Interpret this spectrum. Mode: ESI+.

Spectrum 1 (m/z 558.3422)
| 360.193 | 100 | = C19H26N3O4+ (C9H18N4O lost)
| 263.138 | 88 | = C14H19N2O3+
| 213.122 | 20 | = C10H17N2O3+
| 264.143 | 15 |
| 361.194 | 13 |
| 157.085 | 11 |
| 195.110 | 10 |
| 215.139 | 9 | = C10H19N2O3+
| 437.184 | 9 |
| 247.147 | 9 |
| 304.118 | 9 |
| 369.195 | 9 |
| 171.154 | 8 |
| 84.041 | 8 |
| 158.101 | 8 |
| 363.169 | 8 | = C17H23N4O5+ (C11H21N3 lost)
| 120.079 | 8 | = C8H10N+
| 410.174 | 8 |
| 362.198 | 8 |
| 184.112 | 7 | = C13H14N+
| 242.093 | 7 | = C13H12N3O2+
| 348.145 | 7 | = C14H18N7O4+
Call: Ion formula C28H44N7O5+; adduct and structure open. This ion alone may not settle the call. Confidence 0.92. Eluted at 2.9 min.

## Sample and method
Species: Pseudomonas aeruginosa
MS platform: microTOF LC
Preparation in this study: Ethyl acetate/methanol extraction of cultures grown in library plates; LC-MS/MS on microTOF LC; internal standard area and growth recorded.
Extract: ethyl acetate/methanol
Genotype: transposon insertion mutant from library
Strain: PA14
Data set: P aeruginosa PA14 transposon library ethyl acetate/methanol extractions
